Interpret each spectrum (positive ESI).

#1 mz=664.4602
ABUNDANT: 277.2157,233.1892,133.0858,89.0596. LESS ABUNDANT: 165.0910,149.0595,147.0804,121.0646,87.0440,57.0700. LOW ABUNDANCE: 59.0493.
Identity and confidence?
Likely formula C34H62O11 ([M+NH4]+, ion C34H66NO11+). Retention 10.7 min.
Peaks: 57.0700: C4H9+; 59.0493: C3H7O+; 87.0440: C4H7O2+; 89.0596: C4H9O2+; 121.0646: C8H9O+; 133.0858: C6H13O3+; 147.0804: C10H11O+; 149.0595: C9H9O2+; 165.0910: C10H13O2+; 233.1892: C16H25O+; 277.2157: C18H29O2+
Structure candidates for C34H62O11 [M+NH4]+, most likely first: Oxtoxynol-10, CC(C)(C)CC(C)(C)c1ccc(OCCOCCOCCOCCOCCOCCOCCOCCOCCOCCO)cc1, p=0.48; CCCCCCCCc1ccc(OCCOCCOCCOCCOCCOCCOCCOCCOCCOCCO)cc1, p=0.10; not listed, p=0.42

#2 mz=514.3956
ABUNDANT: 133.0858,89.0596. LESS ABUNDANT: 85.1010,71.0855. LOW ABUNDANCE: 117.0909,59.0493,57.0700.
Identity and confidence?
Likely formula C25H52O9 ([M+NH4]+, ion C25H56NO9+). Likely class: Organooxygen compounds. Retention 10.5 min.
Peaks: 57.0700: C4H9+; 59.0493: C3H7O+; 71.0855: C5H11+; 85.1010: C6H13+; 89.0596: C4H9O2+; 117.0909: C6H13O2+; 133.0858: C6H13O3+
Structure candidates for C25H52O9 [M+NH4]+, most likely first: CCCCCCCCCOCCOCCOCCOCCOCCOCCOCCOCCO, p=0.46; CC(C)CCCCCCOCCOCCOCCOCCOCCOCCOCCOCCO (in silico), p=0.03; not listed, p=0.51

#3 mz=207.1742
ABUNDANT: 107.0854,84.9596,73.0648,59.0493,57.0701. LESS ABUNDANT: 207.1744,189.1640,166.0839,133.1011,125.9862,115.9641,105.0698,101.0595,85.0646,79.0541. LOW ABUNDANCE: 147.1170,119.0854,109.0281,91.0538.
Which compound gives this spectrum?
Composition C14H23O+; not identified further. Retention 10.6 min.
Peaks: 57.0701: C4H9+; 59.0493: C3H7O+; 73.0648: C4H9O+; 79.0541: C6H7+; 85.0646: C5H9O+; 91.0538: C7H7+; 105.0698: C8H9+; 107.0854: C8H11+; 119.0854: C9H11+; 133.1011: C10H13+; 147.1170: C11H15+; 189.1640: C14H21+; 207.1744: C14H23O+ precursor

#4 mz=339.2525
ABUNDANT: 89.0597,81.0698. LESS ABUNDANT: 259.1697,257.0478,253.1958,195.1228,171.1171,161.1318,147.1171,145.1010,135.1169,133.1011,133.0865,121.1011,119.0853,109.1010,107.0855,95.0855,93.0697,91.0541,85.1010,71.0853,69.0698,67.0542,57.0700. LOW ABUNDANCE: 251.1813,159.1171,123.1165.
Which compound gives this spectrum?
Likely formula C20H34O4 ([M+H]+, ion C20H35O4+). Retention 10.6 min.
Peaks: 57.0700: C4H9+; 67.0542: C5H7+; 69.0698: C5H9+; 71.0853: C5H11+; 81.0698: C6H9+; 85.1010: C6H13+; 91.0541: C7H7+; 93.0697: C7H9+; 95.0855: C7H11+; 107.0855: C8H11+; 109.1010: C8H13+; 119.0853: C9H11+; 121.1011: C9H13+; 123.1165: C9H15+; 133.1011: C10H13+; 135.1169: C10H15+; 145.1010: C11H13+; 147.1171: C11H15+; 159.1171: C12H15+; 161.1318: C12H17+; 171.1171: C13H15+; 253.1958: C19H25+; 259.1697: C17H23O2+
Structure candidates for C20H34O4 [M+H]+, most likely first: aphidicolin, CC1(CO)C(O)CCC2(C)C1CCC1CC3CC12CCC3(O)CO, p=0.17; not listed, p=0.83

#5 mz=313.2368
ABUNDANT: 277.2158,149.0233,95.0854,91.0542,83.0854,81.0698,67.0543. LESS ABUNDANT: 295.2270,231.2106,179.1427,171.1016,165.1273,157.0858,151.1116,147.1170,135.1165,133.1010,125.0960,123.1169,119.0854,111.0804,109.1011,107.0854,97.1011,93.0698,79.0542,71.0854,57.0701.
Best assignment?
Composition C18H33O4+; not identified further. Retention 10.6 min.
Peaks: 57.0701: C4H9+; 67.0543: C5H7+; 71.0854: C5H11+; 79.0542: C6H7+; 81.0698: C6H9+; 83.0854: C6H11+; 91.0542: C7H7+; 93.0698: C7H9+; 95.0854: C7H11+; 97.1011: C7H13+; 107.0854: C8H11+; 109.1011: C8H13+; 111.0804: C7H11O+; 119.0854: C9H11+; 123.1169: C9H15+; 125.0960: C8H13O+; 133.1010: C10H13+; 135.1165: C10H15+; 147.1170: C11H15+; 151.1116: C10H15O+; 157.0858: C8H13O3+; 165.1273: C11H17O+; 171.1016: C9H15O3+; 179.1427: C12H19O+; 231.2106: C17H27+; 277.2158: C18H29O2+; 295.2270: C18H31O3+

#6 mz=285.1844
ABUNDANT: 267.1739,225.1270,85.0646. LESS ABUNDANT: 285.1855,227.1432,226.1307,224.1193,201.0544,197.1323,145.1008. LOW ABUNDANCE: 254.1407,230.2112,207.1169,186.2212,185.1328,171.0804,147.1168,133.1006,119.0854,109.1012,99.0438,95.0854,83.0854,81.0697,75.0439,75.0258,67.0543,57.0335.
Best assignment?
Composition C19H25O2+; not identified further. Retention 10.5 min.
Peaks: 57.0335: C3H5O+; 67.0543: C5H7+; 75.0439: C3H7O2+; 81.0697: C6H9+; 83.0854: C6H11+; 85.0646: C5H9O+; 95.0854: C7H11+; 99.0438: C5H7O2+; 109.1012: C8H13+; 119.0854: C9H11+; 133.1006: C10H13+; 145.1008: C11H13+; 147.1168: C11H15+; 171.0804: C12H11O+; 185.1328: C14H17+; 197.1323: C15H17+; 207.1169: C16H15+; 225.1270: C16H17O+; 227.1432: C16H19O+; 267.1739: C19H23O+; 285.1855: C19H25O2+ precursor

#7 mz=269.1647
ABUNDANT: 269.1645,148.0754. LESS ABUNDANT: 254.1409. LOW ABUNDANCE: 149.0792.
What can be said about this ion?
[M+H]+ of C17H20N2O: Michler`s ketone, CN(C)c1ccc(C(=O)c2ccc(N(C)C)cc2)cc1. Likely class: Benzene and substituted derivatives. Retention 10.6 min.
Peaks: 148.0754: C9H10NO+ (piece *C(=O)c1ccc(N(C)C)cc1); 254.1409: C16H18N2O+•; 269.1645: C17H21N2O+ precursor
Structure candidates for C17H20N2O [M+H]+, most likely first: Michler`s ketone, CN(C)c1ccc(C(=O)c2ccc(N(C)C)cc2)cc1, p=0.95; not listed, p=0.05

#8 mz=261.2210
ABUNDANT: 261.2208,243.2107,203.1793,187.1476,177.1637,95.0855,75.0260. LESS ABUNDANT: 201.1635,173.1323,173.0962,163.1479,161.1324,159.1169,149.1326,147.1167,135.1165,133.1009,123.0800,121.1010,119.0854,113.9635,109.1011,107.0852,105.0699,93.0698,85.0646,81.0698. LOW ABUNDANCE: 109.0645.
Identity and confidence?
Composition C18H29O+; not identified further. Retention 10.7 min.
Peaks: 81.0698: C6H9+; 85.0646: C5H9O+; 93.0698: C7H9+; 95.0855: C7H11+; 105.0699: C8H9+; 107.0852: C8H11+; 109.0645: C7H9O+; 109.1011: C8H13+; 119.0854: C9H11+; 121.1010: C9H13+; 123.0800: C8H11O+; 133.1009: C10H13+; 135.1165: C10H15+; 147.1167: C11H15+; 149.1326: C11H17+; 159.1169: C12H15+; 161.1324: C12H17+; 163.1479: C12H19+; 173.1323: C13H17+; 177.1637: C13H21+; 187.1476: C14H19+; 201.1635: C15H21+; 203.1793: C15H23+; 243.2107: C18H27+; 261.2208: C18H29O+ precursor

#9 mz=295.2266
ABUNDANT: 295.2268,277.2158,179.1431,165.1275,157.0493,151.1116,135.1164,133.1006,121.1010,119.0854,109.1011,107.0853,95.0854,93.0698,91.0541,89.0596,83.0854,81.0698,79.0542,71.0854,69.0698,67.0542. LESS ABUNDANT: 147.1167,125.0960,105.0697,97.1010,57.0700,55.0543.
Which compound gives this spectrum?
Composition C18H31O3+; not identified further. Retention 10.6 min.
Peaks: 55.0543: C4H7+; 57.0700: C4H9+; 67.0542: C5H7+; 69.0698: C5H9+; 71.0854: C5H11+; 79.0542: C6H7+; 81.0698: C6H9+; 83.0854: C6H11+; 91.0541: C7H7+; 93.0698: C7H9+; 95.0854: C7H11+; 97.1010: C7H13+; 105.0697: C8H9+; 107.0853: C8H11+; 109.1011: C8H13+; 119.0854: C9H11+; 121.1010: C9H13+; 125.0960: C8H13O+; 133.1006: C10H13+; 135.1164: C10H15+; 147.1167: C11H15+; 151.1116: C10H15O+; 165.1275: C11H17O+; 179.1431: C12H19O+; 277.2158: C18H29O2+; 295.2268: C18H31O3+ precursor

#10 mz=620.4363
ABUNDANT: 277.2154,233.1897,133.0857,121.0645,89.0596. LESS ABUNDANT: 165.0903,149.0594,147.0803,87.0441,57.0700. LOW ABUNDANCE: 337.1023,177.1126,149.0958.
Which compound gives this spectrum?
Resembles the [M+NH4]+ spectrum of Nonoxynol-9 (CCCCCCCCCc1ccc(OCCOCCOCCOCCOCCOCCOCCOCCOCCO)cc1, m/z 634.4525); the precursor differs by -CH2. Ion C32H62NO10+, neutral C32H58O10. The formula is firmer than the structure. Retention 10.8 min.
Peaks: 57.0700: C4H9+; 87.0441: C4H7O2+; 89.0596: C4H9O2+; 121.0645: C8H9O+; 133.0857: C6H13O3+; 147.0803: C10H11O+; 149.0958: C10H13O+; 165.0903: C10H13O2+; 177.1126: C8H17O4+; 233.1897: C16H25O+; 277.2154: C18H29O2+

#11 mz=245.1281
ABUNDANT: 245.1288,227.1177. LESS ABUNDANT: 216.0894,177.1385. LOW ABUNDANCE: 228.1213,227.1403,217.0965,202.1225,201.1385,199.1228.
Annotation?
Composition C14H17N2O2+; not identified further. Retention 10.5 min.
Peaks: 199.1228: C13H15N2+; 201.1385: C13H17N2+; 202.1225: C13H16NO+; 216.0894: C12H12N2O2+•; 217.0965: C12H13N2O2+; 227.1177: C14H15N2O+; 245.1288: C14H17N2O2+ precursor

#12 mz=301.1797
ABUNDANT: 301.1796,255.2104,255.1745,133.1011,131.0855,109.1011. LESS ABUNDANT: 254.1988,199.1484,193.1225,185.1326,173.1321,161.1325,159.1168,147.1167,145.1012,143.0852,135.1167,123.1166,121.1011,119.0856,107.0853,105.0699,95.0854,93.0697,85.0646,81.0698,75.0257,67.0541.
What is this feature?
Likely formula C19H24O3 ([M+H]+, ion C19H25O3+). Likely class: Prenol lipids. Retention 10.6 min.
Peaks: 67.0541: C5H7+; 81.0698: C6H9+; 85.0646: C5H9O+; 93.0697: C7H9+; 95.0854: C7H11+; 105.0699: C8H9+; 107.0853: C8H11+; 109.1011: C8H13+; 119.0856: C9H11+; 121.1011: C9H13+; 123.1166: C9H15+; 131.0855: C10H11+; 133.1011: C10H13+; 135.1167: C10H15+; 143.0852: C11H11+; 145.1012: C11H13+; 147.1167: C11H15+; 159.1168: C12H15+; 161.1325: C12H17+; 173.1321: C13H17+; 185.1326: C14H17+; 193.1225: C12H17O2+; 199.1484: C15H19+; 255.1745: C18H23O+; 301.1796: C19H25O3+ precursor
Structure candidates for C19H24O3 [M+H]+, most likely first: Angustanoic acid G, CC(=O)c1ccc2c(c1)CCC1C(C)(C(=O)O)CCCC21C, p=0.49; not listed, p=0.51

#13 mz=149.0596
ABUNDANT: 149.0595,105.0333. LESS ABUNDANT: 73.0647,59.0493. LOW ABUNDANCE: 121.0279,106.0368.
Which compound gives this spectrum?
Composition C9H9O2+; not identified further. Retention 10.7 min.
Peaks: 105.0333: C7H5O+; 121.0279: C7H5O2+; 149.0595: C9H9O2+ precursor

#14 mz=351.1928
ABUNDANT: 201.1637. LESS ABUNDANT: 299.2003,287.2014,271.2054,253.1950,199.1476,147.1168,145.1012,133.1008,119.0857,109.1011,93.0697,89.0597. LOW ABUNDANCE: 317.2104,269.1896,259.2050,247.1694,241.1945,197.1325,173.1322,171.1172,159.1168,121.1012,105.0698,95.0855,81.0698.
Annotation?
Composition C18H32KO4+; not identified further. Another ion of the same compound would help confirm this. Retention 10.6 min.
Peaks: 81.0698: C6H9+; 93.0697: C7H9+; 95.0855: C7H11+; 105.0698: C8H9+; 109.1011: C8H13+; 119.0857: C9H11+; 121.1012: C9H13+; 133.1008: C10H13+; 145.1012: C11H13+; 147.1168: C11H15+; 159.1168: C12H15+; 171.1172: C13H15+; 173.1322: C13H17+; 197.1325: C15H17+; 199.1476: C15H19+; 201.1637: C15H21+; 241.1945: C18H25+; 247.1694: C16H23O2+; 259.2050: C18H27O+

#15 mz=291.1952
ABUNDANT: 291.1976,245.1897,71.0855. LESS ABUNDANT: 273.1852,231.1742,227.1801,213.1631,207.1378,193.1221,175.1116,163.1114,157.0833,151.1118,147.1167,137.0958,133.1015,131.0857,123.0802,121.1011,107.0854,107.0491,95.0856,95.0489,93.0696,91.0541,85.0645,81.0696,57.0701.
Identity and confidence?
Composition C18H27O3+; not identified further. Retention 10.7 min.
Peaks: 57.0701: C4H9+; 71.0855: C5H11+; 81.0696: C6H9+; 85.0645: C5H9O+; 91.0541: C7H7+; 93.0696: C7H9+; 95.0489: C6H7O+; 95.0856: C7H11+; 107.0491: C7H7O+; 107.0854: C8H11+; 121.1011: C9H13+; 123.0802: C8H11O+; 131.0857: C10H11+; 133.1015: C10H13+; 137.0958: C9H13O+; 147.1167: C11H15+; 151.1118: C10H15O+; 163.1114: C11H15O+; 175.1116: C12H15O+; 193.1221: C12H17O2+; 207.1378: C13H19O2+; 213.1631: C16H21+; 227.1801: C17H23+; 231.1742: C16H23O+; 245.1897: C17H25O+; 273.1852: C18H25O2+; 291.1976: C18H27O3+ precursor

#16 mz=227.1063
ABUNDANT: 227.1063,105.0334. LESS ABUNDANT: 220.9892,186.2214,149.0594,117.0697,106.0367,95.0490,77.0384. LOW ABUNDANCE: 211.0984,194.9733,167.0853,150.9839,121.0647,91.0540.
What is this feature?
Likely formula C15H14O2 ([M+H]+, ion C15H15O2+). Retention 10.7 min.
Peaks: 77.0384: C6H5+; 91.0540: C7H7+; 95.0490: C6H7O+; 105.0334: C7H5O+; 117.0697: C9H9+; 121.0647: C8H9O+; 149.0594: C9H9O2+; 167.0853: C13H11+; 227.1063: C15H15O2+ precursor

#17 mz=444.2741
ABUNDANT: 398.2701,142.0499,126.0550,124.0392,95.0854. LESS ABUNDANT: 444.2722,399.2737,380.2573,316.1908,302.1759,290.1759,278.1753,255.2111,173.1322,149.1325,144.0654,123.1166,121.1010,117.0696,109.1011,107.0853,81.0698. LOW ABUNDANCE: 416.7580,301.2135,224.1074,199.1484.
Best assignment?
Likely formula C26H37NO5 ([M+H]+, ion C26H38NO5+). Retention 10.5 min.
Peaks: 81.0698: C6H9+; 95.0854: C7H11+; 107.0853: C8H11+; 109.1011: C8H13+; 117.0696: C9H9+; 121.1010: C9H13+; 123.1166: C9H15+; 124.0392: C6H6NO2+; 126.0550: C6H8NO2+; 142.0499: C6H8NO3+; 144.0654: C6H10NO3+; 149.1325: C11H17+; 173.1322: C13H17+; 199.1484: C15H19+; 224.1074: C15H14NO+; 255.2111: C19H27+; 278.1753: C16H24NO3+; 290.1759: C17H24NO3+; 302.1759: C18H24NO3+; 316.1908: C19H26NO3+; 380.2573: C25H34NO2+; 398.2701: C25H36NO3+; 444.2722: C26H38NO5+ precursor
Structure candidates for C26H37NO5 [M+H]+, most likely first: CC(C)C1=CC23CCC4C(C)(C(=O)O)CCCC4(C)C2CC1C1C(=O)N(CCO)C(=O)C13, p=0.51; not listed, p=0.49

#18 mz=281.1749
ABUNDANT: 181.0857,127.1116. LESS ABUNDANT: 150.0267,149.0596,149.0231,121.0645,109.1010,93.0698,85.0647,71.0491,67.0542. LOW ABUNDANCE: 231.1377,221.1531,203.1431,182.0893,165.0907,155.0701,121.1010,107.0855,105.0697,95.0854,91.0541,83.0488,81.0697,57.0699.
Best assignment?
Likely formula C16H24O4 ([M+H]+, ion C16H25O4+). Retention 10.6 min.
Peaks: 57.0699: C4H9+; 67.0542: C5H7+; 71.0491: C4H7O+; 81.0697: C6H9+; 83.0488: C5H7O+; 85.0647: C5H9O+; 91.0541: C7H7+; 93.0698: C7H9+; 95.0854: C7H11+; 105.0697: C8H9+; 107.0855: C8H11+; 109.1010: C8H13+; 121.0645: C8H9O+; 121.1010: C9H13+; 127.1116: C8H15O+; 149.0231: C8H5O3+; 149.0596: C9H9O2+; 155.0701: C8H11O3+; 165.0907: C10H13O2+; 181.0857: C10H13O3+; 203.1431: C14H19O+; 221.1531: C14H21O2+; 231.1377: C15H19O2+

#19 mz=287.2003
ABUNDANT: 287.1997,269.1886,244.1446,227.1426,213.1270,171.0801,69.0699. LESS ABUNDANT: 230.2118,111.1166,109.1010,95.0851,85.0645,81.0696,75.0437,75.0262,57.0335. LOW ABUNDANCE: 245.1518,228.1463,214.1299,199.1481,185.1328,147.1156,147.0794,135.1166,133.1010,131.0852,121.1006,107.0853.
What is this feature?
Composition C19H27O2+; not identified further. Likely class: Prenol lipids. Retention 10.7 min.
Peaks: 57.0335: C3H5O+; 69.0699: C5H9+; 75.0437: C3H7O2+; 81.0696: C6H9+; 85.0645: C5H9O+; 95.0851: C7H11+; 107.0853: C8H11+; 109.1010: C8H13+; 111.1166: C8H15+; 121.1006: C9H13+; 131.0852: C10H11+; 133.1010: C10H13+; 135.1166: C10H15+; 147.0794: C10H11O+; 147.1156: C11H15+; 171.0801: C12H11O+; 185.1328: C14H17+; 199.1481: C15H19+; 213.1270: C15H17O+; 227.1426: C16H19O+; 244.1446: C16H20O2+•; 269.1886: C19H25O+; 287.1997: C19H27O2+ precursor

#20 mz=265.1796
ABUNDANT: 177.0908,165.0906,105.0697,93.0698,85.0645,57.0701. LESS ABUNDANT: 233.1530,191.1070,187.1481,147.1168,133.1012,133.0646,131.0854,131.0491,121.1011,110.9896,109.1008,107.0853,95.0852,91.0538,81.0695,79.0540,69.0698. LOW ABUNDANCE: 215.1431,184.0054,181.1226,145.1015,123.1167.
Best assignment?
Composition C16H25O3+; not identified further. Likely class: Prenol lipids. Retention 10.5 min.
Peaks: 57.0701: C4H9+; 69.0698: C5H9+; 79.0540: C6H7+; 81.0695: C6H9+; 85.0645: C5H9O+; 91.0538: C7H7+; 93.0698: C7H9+; 95.0852: C7H11+; 105.0697: C8H9+; 107.0853: C8H11+; 109.1008: C8H13+; 121.1011: C9H13+; 123.1167: C9H15+; 131.0491: C9H7O+; 131.0854: C10H11+; 133.0646: C9H9O+; 133.1012: C10H13+; 145.1015: C11H13+; 147.1168: C11H15+; 165.0906: C10H13O2+; 177.0908: C11H13O2+; 181.1226: C11H17O2+; 187.1481: C14H19+; 191.1070: C12H15O2+; 215.1431: C15H19O+; 233.1530: C15H21O2+

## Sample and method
The study covers: Bacteria, Fungi
MS platform: Q Exactive Plus
Material: wood shavings extract
Method: reverse phase LC-MS/MS, Q Exactive Plus
Extract: 50% methanol soak
Project: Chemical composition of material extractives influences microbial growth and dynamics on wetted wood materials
